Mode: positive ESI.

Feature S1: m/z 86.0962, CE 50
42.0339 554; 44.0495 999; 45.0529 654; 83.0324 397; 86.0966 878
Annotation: Main product ions: 44.0495 C2H6N+, 42.0339 C2H4N+. Ion formula C5H12N+; adduct and structure open. May be an in-source fragment. Observed at 2.5 min.

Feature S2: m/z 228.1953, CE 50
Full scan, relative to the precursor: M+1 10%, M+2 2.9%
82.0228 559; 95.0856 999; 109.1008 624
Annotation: Ion formula C13H26NO2+; adduct and structure open. Observed at 2.6 min.

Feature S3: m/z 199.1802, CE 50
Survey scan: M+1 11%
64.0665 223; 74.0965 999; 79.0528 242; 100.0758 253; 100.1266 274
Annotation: Ion formula C11H23N2O+; adduct and structure open. Observed at 2.5 min.
Chance of each structure for C11H22N2O [M+H]+: 3-cyclohexyl-1,1-diethylurea, CCN(CC)C(=O)NC1CCCCC1 (0.26) | something else (0.74)

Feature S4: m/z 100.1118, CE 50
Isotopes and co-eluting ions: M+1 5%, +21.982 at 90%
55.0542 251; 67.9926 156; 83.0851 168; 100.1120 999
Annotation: Ion formula C6H14N+; adduct and structure open. Observed at 2.5 min.

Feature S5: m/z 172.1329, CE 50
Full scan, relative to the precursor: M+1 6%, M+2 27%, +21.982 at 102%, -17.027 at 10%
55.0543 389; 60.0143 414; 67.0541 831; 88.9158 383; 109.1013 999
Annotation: Ion formula C9H18NO2+; adduct and structure open. Observed at 2.6 min.

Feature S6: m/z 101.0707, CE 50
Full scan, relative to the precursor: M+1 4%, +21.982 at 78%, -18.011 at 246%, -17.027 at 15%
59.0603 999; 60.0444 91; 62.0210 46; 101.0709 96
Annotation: Fragments: 60.0444 C2H6NO+, 59.0603 C2H7N2+. Ion formula C4H9N2O+; adduct and structure open. Observed at 2.6 min.

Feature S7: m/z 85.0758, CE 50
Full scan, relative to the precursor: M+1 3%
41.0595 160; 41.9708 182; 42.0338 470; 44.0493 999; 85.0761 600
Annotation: Fragment formulas: 44.0493 C2H6N+, 42.0338 C2H4N+. Ion formula C4H9N2+; adduct and structure open. Observed at 2.5 min.

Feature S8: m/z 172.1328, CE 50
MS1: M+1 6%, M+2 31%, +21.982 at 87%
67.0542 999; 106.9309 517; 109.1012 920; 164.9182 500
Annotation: Ion formula C9H18NO2+; adduct and structure open. Observed at 2.5 min.

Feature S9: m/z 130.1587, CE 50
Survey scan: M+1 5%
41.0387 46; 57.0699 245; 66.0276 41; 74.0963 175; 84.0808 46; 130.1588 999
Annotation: Assigned ions: 74.0963 C4H12N+, 57.0699 C4H9+. Ion formula C8H20N+; adduct and structure open. Observed at 2.6 min.

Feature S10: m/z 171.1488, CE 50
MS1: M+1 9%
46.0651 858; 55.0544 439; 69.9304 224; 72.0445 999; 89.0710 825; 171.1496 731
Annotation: Main product ions: 89.0710 C3H9N2O+, 72.0445 C3H6NO+, 55.0544 C4H7+, 46.0651 C2H8N+. C9H18N2O, seen as [M+H]+; assigned to 3-Cyclohexyl-1,1-dimethylurea, CN(C)C(=O)NC1CCCCC1. Observed at 2.5 min.
Chance of each structure for C9H18N2O [M+H]+: 3-Cyclohexyl-1,1-dimethylurea, CN(C)C(=O)NC1CCCCC1 (0.91) | something else (0.09)

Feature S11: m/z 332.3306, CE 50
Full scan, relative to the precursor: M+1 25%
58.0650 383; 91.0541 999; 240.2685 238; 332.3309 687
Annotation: Benzyl-dimethyl-tetradecylammonium, CCCCCCCCCCCCCC[N+](C)(C)Cc1ccccc1 or a close isomer (C23H42N, [M]+). Observed at 2.5 min.
Chance of each structure for C23H42N [M]+: Benzyl-dimethyl-tetradecylammonium, CCCCCCCCCCCCCC[N+](C)(C)Cc1ccccc1 (0.97) | something else (0.03)

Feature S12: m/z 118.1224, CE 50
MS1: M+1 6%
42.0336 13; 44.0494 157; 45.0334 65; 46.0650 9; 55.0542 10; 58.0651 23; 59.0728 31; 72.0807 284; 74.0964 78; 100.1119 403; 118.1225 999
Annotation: N,N-Diethylethanolamine, C6H15NO, [M+H]+, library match (level 2). SMILES CCN(CC)CCO. Observed at 2.5 min.

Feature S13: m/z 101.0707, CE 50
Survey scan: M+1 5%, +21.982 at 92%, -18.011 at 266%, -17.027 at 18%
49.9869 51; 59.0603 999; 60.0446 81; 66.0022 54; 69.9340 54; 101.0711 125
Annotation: Peaks explained: 60.0446 C2H6NO+, 59.0603 C2H7N2+. Ion formula C4H9N2O+; adduct and structure open. Observed at 2.5 min.

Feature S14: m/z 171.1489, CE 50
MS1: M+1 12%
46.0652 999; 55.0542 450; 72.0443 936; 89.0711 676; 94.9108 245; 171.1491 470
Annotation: Fragments: 89.0711 C3H9N2O+, 72.0443 C3H6NO+, 55.0542 C4H7+, 46.0652 C2H8N+. Likely formula C9H18N2O ([M+H]+, ion C9H19N2O+). Likely class: Organic carbonic acids and derivatives. Observed at 2.6 min.
Chance of each structure for C9H18N2O [M+H]+: 3-Cyclohexyl-1,1-dimethylurea, CN(C)C(=O)NC1CCCCC1 (0.19) | something else (0.81)

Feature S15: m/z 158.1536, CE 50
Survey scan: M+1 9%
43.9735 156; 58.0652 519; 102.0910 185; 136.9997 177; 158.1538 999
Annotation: Ion formula C9H20NO+; adduct and structure open. Observed at 2.5 min.
Chance of each structure for C9H19NO [M+H]+: 2,2,6,6-Tetramethyl-4-piperidinol, CC1(C)CC(O)CC(C)(C)N1 (0.18) | something else (0.82)

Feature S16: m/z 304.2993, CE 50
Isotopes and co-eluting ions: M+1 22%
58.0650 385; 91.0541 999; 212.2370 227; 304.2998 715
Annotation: Peaks explained: 212.2370 C14H30N+, 91.0541 C7H7+, 58.0650 C3H8N+. Benzododecinium, CCCCCCCCCCCC[N+](C)(C)Cc1ccccc1 or a close isomer (C21H38N, [M]+). Likely class: Benzene and substituted derivatives. Observed at 2.6 min.
Chance of each structure for C21H38N [M]+: Benzododecinium, CCCCCCCCCCCC[N+](C)(C)Cc1ccccc1 (0.97) | something else (0.03)

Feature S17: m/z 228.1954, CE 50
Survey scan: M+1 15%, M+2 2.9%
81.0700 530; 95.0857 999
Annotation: Ion formula C13H26NO2+; adduct and structure open. Observed at 2.5 min.

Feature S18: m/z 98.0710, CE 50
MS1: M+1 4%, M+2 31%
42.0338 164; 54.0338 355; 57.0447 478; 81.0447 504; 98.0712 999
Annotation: Peaks explained: 81.0447 C4H5N2+, 57.0447 C2H5N2+. Ion formula C4H8N3+; adduct and structure open. Observed at 2.5 min.

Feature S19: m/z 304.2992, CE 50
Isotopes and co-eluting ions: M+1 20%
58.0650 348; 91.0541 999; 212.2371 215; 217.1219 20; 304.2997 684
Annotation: Benzododecinium, CCCCCCCCCCCC[N+](C)(C)Cc1ccccc1 or a close isomer (C21H38N, [M]+). Observed at 2.5 min.
Chance of each structure for C21H38N [M]+: Benzododecinium, CCCCCCCCCCCC[N+](C)(C)Cc1ccccc1 (0.97) | something else (0.03)

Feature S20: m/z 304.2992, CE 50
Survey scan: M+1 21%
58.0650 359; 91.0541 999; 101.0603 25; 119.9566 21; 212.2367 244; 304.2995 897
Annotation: Benzododecinium, CCCCCCCCCCCC[N+](C)(C)Cc1ccccc1 or a close isomer (C21H38N, [M]+). Likely class: Benzene and substituted derivatives. Observed at 2.6 min.
Chance of each structure for C21H38N [M]+: Benzododecinium, CCCCCCCCCCCC[N+](C)(C)Cc1ccccc1 (0.97) | something else (0.03)

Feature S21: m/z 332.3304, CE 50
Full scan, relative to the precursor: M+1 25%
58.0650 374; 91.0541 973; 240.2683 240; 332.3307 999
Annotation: Ion formula C23H42N+; adduct and structure open. Likely class: Benzene and substituted derivatives. Observed at 2.6 min.

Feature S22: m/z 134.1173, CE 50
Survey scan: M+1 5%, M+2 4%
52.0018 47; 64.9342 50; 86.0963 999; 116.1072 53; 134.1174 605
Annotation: Ion formula C6H16NO2+; adduct and structure open. Observed at 2.5 min.

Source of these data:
Instrument: Thermo Orbitrap Exploris 240
Run type: blank
Data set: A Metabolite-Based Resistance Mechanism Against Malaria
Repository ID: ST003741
